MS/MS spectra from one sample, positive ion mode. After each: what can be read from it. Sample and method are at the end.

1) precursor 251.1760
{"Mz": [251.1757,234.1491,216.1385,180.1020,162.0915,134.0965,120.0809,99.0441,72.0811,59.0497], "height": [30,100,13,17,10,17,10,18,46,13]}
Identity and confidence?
Likely formula C14H22N2O2 ([M+H]+, ion C14H23N2O2+). Confidence 0.82. RT = 2.5 min.
Peaks: m/z 251.1757 C14H23N2O2+ precursor; m/z 234.1491 C14H20NO2+ (loss of NH3); m/z 216.1385 C14H18NO+ (loss of H2O + NH3); m/z 180.1020 C10H14NO2+ (loss of C4H9N); m/z 162.0915 C10H12NO+ (loss of C4H11NO); m/z 134.0965 C9H12N+ (loss of C5H11NO2); m/z 120.0809 C8H10N+ (loss of C6H13NO2); m/z 99.0441 C5H7O2+ (loss of C9H16N2); m/z 72.0811 C4H10N+ (loss of C10H13NO2); m/z 59.0497 C3H7O+ (loss of C11H16N2O)

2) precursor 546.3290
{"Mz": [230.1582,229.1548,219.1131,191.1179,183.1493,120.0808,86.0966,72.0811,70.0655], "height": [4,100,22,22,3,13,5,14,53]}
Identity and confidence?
Ion formula C28H44N5O6+; adduct and structure open. Likely class: Polypeptides. Confidence 0.99. RT = 2.8 min.
Peaks: m/z 229.1548 C11H21N2O3+; m/z 219.1131 C12H15N2O2+; m/z 191.1179 C11H15N2O+; m/z 120.0808 C8H10N+; m/z 86.0966 C5H12N+; m/z 72.0811 C4H10N+; m/z 70.0655 C4H8N+

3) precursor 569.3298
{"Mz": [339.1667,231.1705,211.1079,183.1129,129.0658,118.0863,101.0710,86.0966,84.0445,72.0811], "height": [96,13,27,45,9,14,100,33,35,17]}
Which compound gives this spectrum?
Likely formula C26H44N6O8 ([M+H]+, ion C26H45N6O8+). Likely class: Polypeptides. Confidence 0.94. RT = 2.7 min.
Chance of each structure for C26H44N6O8 [M+H]+: CCC(C)C(NC(=O)C(CCC(N)=O)NC(=O)C(NC(=O)C1CCC(=O)N1)C(C)C)C(=O)NC(C(=O)O)C(C)C (in silico): 0.06; CC(C)CC(NC(=O)C(CCC(N)=O)NC(=O)C(NC(=O)C1CCC(=O)N1)C(C)C)C(=O)NC(C(=O)O)C(C)C (in silico): 0.05; something else: 0.89
Peaks: m/z 339.1667 C15H23N4O5+; m/z 231.1705 C11H23N2O3+; m/z 211.1079 C10H15N2O3+; m/z 183.1129 C9H15N2O2+; m/z 129.0658 C5H9N2O2+; m/z 118.0863 C5H12NO2+; m/z 101.0710 C4H9N2O+; m/z 86.0966 C5H12N+; m/z 84.0445 C4H6NO+; m/z 72.0811 C4H10N+

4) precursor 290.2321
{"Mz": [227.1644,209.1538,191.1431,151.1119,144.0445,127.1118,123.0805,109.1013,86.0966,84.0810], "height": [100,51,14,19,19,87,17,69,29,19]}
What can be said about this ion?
Ion formula C15H32NO4+; adduct and structure open. Confidence 0.96. RT = 2.5 min.
Peaks: m/z 227.1644 C13H23O3+ (loss of C2H9NO); m/z 209.1538 C13H21O2+ (loss of C2H11NO2); m/z 191.1431 C13H19O+ (loss of C2H13NO3); m/z 151.1119 C10H15O+ (loss of C5H17NO3); m/z 127.1118 C8H15O+ (loss of C7H17NO3); m/z 123.0805 C8H11O+ (loss of C7H21NO3); m/z 109.1013 C8H13+ (loss of C7H19NO4)

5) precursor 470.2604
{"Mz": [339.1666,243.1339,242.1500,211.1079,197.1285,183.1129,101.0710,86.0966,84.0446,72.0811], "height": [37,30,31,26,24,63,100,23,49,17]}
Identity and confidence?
Likely formula C21H35N5O7 ([M+H]+, ion C21H36N5O7+). Likely class: Polypeptides. Confidence 0.96. RT = 2.5 min.
Peaks: m/z 339.1666 C15H23N4O5+ (loss of C6H13NO2); m/z 243.1339 C11H19N2O4+; m/z 242.1500 C11H20N3O3+; m/z 211.1079 C10H15N2O3+; m/z 197.1285 C10H17N2O2+; m/z 183.1129 C9H15N2O2+; m/z 101.0710 C4H9N2O+; m/z 86.0966 C5H12N+; m/z 84.0446 C4H6NO+; m/z 72.0811 C4H10N+

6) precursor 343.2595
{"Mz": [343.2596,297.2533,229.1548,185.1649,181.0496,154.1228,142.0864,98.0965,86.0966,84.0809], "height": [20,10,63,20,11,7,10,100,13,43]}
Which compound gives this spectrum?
Likely formula C18H34N2O4 ([M+H]+, ion C18H35N2O4+). Confidence 0.82. RT = 2.8 min.
Peaks: m/z 343.2596 C18H35N2O4+ precursor; m/z 297.2533 C17H33N2O2+ (loss of CH2O2); m/z 229.1548 C11H21N2O3+ (loss of C7H14O); m/z 185.1649 C10H21N2O+ (loss of C8H14O3); m/z 181.0496 C9H9O4+ (loss of C9H26N2); m/z 154.1228 C9H16NO+ (loss of C9H19NO3); m/z 142.0864 C7H12NO2+; m/z 98.0965 C6H12N+; m/z 86.0966 C5H12N+; m/z 84.0809 C5H10N+

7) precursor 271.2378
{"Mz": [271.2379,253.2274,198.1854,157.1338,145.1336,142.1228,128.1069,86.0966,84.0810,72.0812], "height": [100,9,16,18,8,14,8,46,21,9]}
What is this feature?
Formula C15H30N2O2 ([M+H]+), rings plus double bonds: 2. No structure assigned. RT = 2.5 min.
Peaks: m/z 271.2379 C15H31N2O2+ precursor; m/z 253.2274 C15H29N2O+ (loss of H2O); m/z 198.1854 C12H24NO+ (loss of C3H7NO); m/z 157.1338 C8H17N2O+ (loss of C7H14O); m/z 145.1336 C7H17N2O+ (loss of C8H14O); m/z 142.1228 C8H16NO+ (loss of C7H15NO); m/z 128.1069 C7H14NO+ (loss of C8H17NO); m/z 86.0966 C5H12N+ (loss of C10H19NO2); m/z 84.0810 C5H10N+ (loss of C10H21NO2); m/z 72.0812 C4H10N+ (loss of C11H21NO2)

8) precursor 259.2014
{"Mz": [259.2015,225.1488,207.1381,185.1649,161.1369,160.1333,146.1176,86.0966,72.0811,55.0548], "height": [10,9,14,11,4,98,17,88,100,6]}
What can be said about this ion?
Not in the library, but it fragments like H-Leu-Ile-OH (CCC(C)C(NC(=O)C(N)CC(C)C)C(=O)O) offset by +14.0157 = +CH2. That gives C13H26N2O3 ([M+H]+). The link is tentative. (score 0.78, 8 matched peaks). RT = 2.7 min.
Peaks: m/z 259.2015 C13H27N2O3+ precursor; m/z 185.1649 C10H21N2O+ (loss of C3H6O2); m/z 160.1333 C8H18NO2+ (loss of C5H9NO); m/z 146.1176 C7H16NO2+ (loss of C6H11NO); m/z 86.0966 C5H12N+ (loss of C8H15NO3); m/z 72.0811 C4H10N+ (loss of C9H17NO3); m/z 55.0548 C4H7+

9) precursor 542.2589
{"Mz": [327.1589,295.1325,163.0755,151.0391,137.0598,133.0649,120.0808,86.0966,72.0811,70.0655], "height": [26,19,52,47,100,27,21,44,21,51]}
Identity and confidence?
Ion formula C26H40NO11+; adduct and structure open. Likely class: Lignan glycosides. Confidence 1.00. RT = 2.6 min.
Peaks: m/z 295.1325 C19H19O3+; m/z 163.0755 C10H11O2+; m/z 151.0391 C8H7O3+; m/z 137.0598 C8H9O2+; m/z 133.0649 C9H9O+

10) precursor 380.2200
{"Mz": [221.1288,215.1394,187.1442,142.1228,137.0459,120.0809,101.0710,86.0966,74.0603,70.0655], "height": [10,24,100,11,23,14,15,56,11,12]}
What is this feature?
Likely formula C19H29N3O5 ([M+H]+, ion C19H30N3O5+). Likely class: Polypeptides. Confidence 0.97. RT = 2.4 min.
Chance of each structure for C19H29N3O5 [M+H]+: Thr-Ile-Phe, CCC(C)C(NC(=O)C(N)C(C)O)C(=O)NC(Cc1ccccc1)C(=O)O: 0.44; Thr-Leu-Phe, CC(C)CC(NC(=O)C(N)C(C)O)C(=O)NC(Cc1ccccc1)C(=O)O: 0.07; something else: 0.49
Peaks: m/z 221.1288 C12H17N2O2+ (loss of C7H13NO3); m/z 215.1394 C10H19N2O3+ (loss of C9H11NO2); m/z 187.1442 C9H19N2O2+ (loss of C10H11NO3); m/z 142.1228 C8H16NO+; m/z 120.0809 C8H10N+; m/z 101.0710 C4H9N2O+; m/z 86.0966 C5H12N+; m/z 74.0603 C3H8NO+; m/z 70.0655 C4H8N+

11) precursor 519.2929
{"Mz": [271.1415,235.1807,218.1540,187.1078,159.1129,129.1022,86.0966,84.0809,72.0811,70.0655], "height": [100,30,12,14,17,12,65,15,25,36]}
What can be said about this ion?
Likely formula C14H20N2O2 ([2M+Na]+, ion C28H40N4NaO4+). Likely class: Benzene and substituted derivatives. This ion alone may not settle the call. Confidence 0.91. RT = 2.4 min.
Peaks: m/z 235.1807 C14H23N2O+; m/z 218.1540 C14H20NO+; m/z 187.1078 C8H15N2O3+; m/z 159.1129 C7H15N2O2+; m/z 129.1022 C6H13N2O+; m/z 86.0966 C5H12N+; m/z 84.0809 C5H10N+; m/z 72.0811 C4H10N+; m/z 70.0655 C4H8N+

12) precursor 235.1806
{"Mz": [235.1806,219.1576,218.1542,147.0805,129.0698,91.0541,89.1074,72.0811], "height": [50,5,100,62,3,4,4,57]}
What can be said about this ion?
Ion formula C14H23N2O+; adduct and structure open. Likely class: Benzene and substituted derivatives. Confidence 1.00. Co-elutes with scan 11, which gives this ion as a fragment: possibly formed in the source. RT = 2.3 min.
Peaks: m/z 235.1806 C14H23N2O+ precursor; m/z 218.1542 C14H20NO+ (loss of NH3); m/z 147.0805 C10H11O+ (loss of C4H12N2); m/z 91.0541 C7H7+ (loss of C7H16N2O); m/z 89.1074 C4H13N2+ (loss of C10H10O); m/z 72.0811 C4H10N+ (loss of C10H13NO)

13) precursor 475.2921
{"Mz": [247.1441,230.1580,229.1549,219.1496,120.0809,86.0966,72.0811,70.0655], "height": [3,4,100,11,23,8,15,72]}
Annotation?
Ion formula C25H39N4O5+; adduct and structure open. Likely class: Polypeptides. Confidence 1.00. RT = 2.8 min.
Peaks: m/z 229.1549 C11H21N2O3+; m/z 219.1496 C13H19N2O+; m/z 120.0809 C8H10N+; m/z 86.0966 C5H12N+; m/z 72.0811 C4H10N+; m/z 70.0655 C4H8N+

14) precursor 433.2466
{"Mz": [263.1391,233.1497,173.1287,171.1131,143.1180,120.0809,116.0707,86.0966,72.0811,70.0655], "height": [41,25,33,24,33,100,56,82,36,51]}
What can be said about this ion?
Likely formula C22H32N4O5 ([M+H]+, ion C22H33N4O5+). Likely class: Polypeptides. Confidence 0.96. RT = 2.4 min.
Chance of each structure for C22H32N4O5 [M+H]+: CC(N)C(=O)NC(C(=O)NC(Cc1ccccc1)C(=O)N1CCCC1C(=O)O)C(C)C (in silico): 0.14; something else: 0.86
Peaks: m/z 263.1391 C14H19N2O3+ (loss of C8H14N2O2); m/z 233.1497 C10H21N2O4+; m/z 173.1287 C8H17N2O2+; m/z 171.1131 C8H15N2O2+; m/z 143.1180 C7H15N2O+; m/z 120.0809 C8H10N+; m/z 116.0707 C5H10NO2+; m/z 86.0966 C5H12N+; m/z 72.0811 C4H10N+; m/z 70.0655 C4H8N+

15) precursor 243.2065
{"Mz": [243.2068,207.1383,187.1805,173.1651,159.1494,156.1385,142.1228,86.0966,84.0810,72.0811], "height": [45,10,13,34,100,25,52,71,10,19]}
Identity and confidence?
Likely formula C13H26N2O2 ([M+H]+, ion C13H27N2O2+). Confidence 0.93. RT = 2.6 min.
Chance of each structure for C13H26N2O2 [M+H]+: N-[4-(butanoylamino)butyl]-3-methylbutanamide, CCCC(=O)NCCCCNC(=O)CC(C)C: 0.28; CCCCC(=O)NCCCCNC(=O)CCC (in silico): 0.03; something else: 0.69
Peaks: m/z 243.2068 C13H27N2O2+ precursor; m/z 187.1805 C10H23N2O+ (loss of C3H4O); m/z 173.1651 C9H21N2O+ (loss of C4H6O); m/z 159.1494 C8H19N2O+ (loss of C5H8O); m/z 156.1385 C9H18NO+ (loss of C4H9NO); m/z 142.1228 C8H16NO+ (loss of C5H11NO); m/z 86.0966 C5H12N+ (loss of C8H15NO2); m/z 84.0810 C5H10N+ (loss of C8H17NO2); m/z 72.0811 C4H10N+ (loss of C9H17NO2)

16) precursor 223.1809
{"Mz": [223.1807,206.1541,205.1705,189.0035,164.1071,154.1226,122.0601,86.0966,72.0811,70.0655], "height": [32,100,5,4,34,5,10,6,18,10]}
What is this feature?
Likely formula C13H22N2O ([M+H]+, ion C13H23N2O+). Confidence 0.97. RT = 2.5 min.
Peaks: m/z 223.1807 C13H23N2O+ precursor; m/z 206.1541 C13H20NO+ (loss of NH3); m/z 205.1705 C13H21N2+ (loss of H2O); m/z 164.1071 C10H14NO+ (loss of C3H9N); m/z 154.1226 C9H16NO+ (loss of C4H7N); m/z 122.0601 C7H8NO+ (loss of C6H15N); m/z 86.0966 C5H12N+ (loss of C8H11NO); m/z 72.0811 C4H10N+ (loss of C9H13NO); m/z 70.0655 C4H8N+ (loss of C9H15NO)

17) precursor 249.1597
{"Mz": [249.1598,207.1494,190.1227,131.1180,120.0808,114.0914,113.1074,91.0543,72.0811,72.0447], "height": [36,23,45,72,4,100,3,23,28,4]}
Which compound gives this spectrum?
Ion formula C14H21N2O2+; adduct and structure open. Likely class: Benzene and substituted derivatives. Confidence 1.00. RT = 2.4 min.
Peaks: m/z 249.1598 C14H21N2O2+ precursor; m/z 207.1494 C12H19N2O+ (loss of C2H2O); m/z 190.1227 C12H16NO+ (loss of C2H5NO); m/z 131.1180 C6H15N2O+ (loss of C8H6O); m/z 114.0914 C6H12NO+ (loss of C8H9NO); m/z 91.0543 C7H7+ (loss of C7H14N2O2); m/z 72.0811 C4H10N+ (loss of C10H11NO2)

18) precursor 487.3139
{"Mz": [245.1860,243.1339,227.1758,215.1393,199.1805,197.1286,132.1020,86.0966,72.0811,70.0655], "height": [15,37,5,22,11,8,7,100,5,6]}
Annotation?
Likely formula C23H42N4O7 ([M+H]+, ion C23H43N4O7+). Confidence 0.98. RT = 2.7 min.
Peaks: m/z 245.1860 C12H25N2O3+; m/z 243.1339 C11H19N2O4+; m/z 227.1758 C12H23N2O2+; m/z 215.1393 C10H19N2O3+; m/z 199.1805 C11H23N2O+; m/z 197.1286 C10H17N2O2+; m/z 132.1020 C6H14NO2+; m/z 86.0966 C5H12N+; m/z 72.0811 C4H10N+; m/z 70.0655 C4H8N+

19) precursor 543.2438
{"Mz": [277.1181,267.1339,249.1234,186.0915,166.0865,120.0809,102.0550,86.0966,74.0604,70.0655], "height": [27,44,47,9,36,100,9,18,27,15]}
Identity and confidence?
Likely formula C27H34N4O8 ([M+H]+, ion C27H35N4O8+). Confidence 0.95. RT = 2.5 min.
Chance of each structure for C27H34N4O8 [M+H]+: CC(O)C(NC(=O)C(CCC(=O)O)NC(=O)C(N)Cc1ccccc1)C(=O)NC(Cc1ccccc1)C(=O)O (in silico): 0.16; something else: 0.84
Peaks: m/z 277.1181 C14H17N2O4+; m/z 267.1339 C13H19N2O4+; m/z 249.1234 C13H17N2O3+; m/z 186.0915 C12H12NO+; m/z 166.0865 C9H12NO2+; m/z 120.0809 C8H10N+; m/z 102.0550 C4H8NO2+; m/z 86.0966 C5H12N+; m/z 74.0604 C3H8NO+; m/z 70.0655 C4H8N+

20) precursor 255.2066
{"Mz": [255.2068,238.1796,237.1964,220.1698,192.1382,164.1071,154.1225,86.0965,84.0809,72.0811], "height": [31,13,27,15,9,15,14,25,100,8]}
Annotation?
Ion formula C14H27N2O2+; adduct and structure open. Confidence 0.95. RT = 2.7 min.
Peaks: m/z 255.2068 C14H27N2O2+ precursor; m/z 238.1796 C14H24NO2+ (loss of NH3); m/z 237.1964 C14H25N2O+ (loss of H2O); m/z 220.1698 C14H22NO+ (loss of H2O + NH3); m/z 192.1382 C12H18NO+ (loss of C2H9NO); m/z 154.1225 C9H16NO+ (loss of C5H11NO); m/z 86.0965 C5H12N+ (loss of C9H15NO2); m/z 84.0809 C5H10N+ (loss of C9H17NO2); m/z 72.0811 C4H10N+ (loss of C10H17NO2)

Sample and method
Sample origin: Homo sapiens
MS platform: Q Exactive
Preparation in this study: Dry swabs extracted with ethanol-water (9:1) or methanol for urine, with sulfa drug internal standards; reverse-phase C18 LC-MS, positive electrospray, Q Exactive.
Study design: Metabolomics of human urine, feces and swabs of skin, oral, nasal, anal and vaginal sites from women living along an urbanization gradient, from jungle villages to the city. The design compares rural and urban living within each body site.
Sample metadata: clinical group: healthy; material: feces; extract: ethanol-water (9:1); method: C18 positive ESI, Q Exactive
Project: Amerindians UrbanizationGradient
Tags: feces, urine, skin, urban
Repository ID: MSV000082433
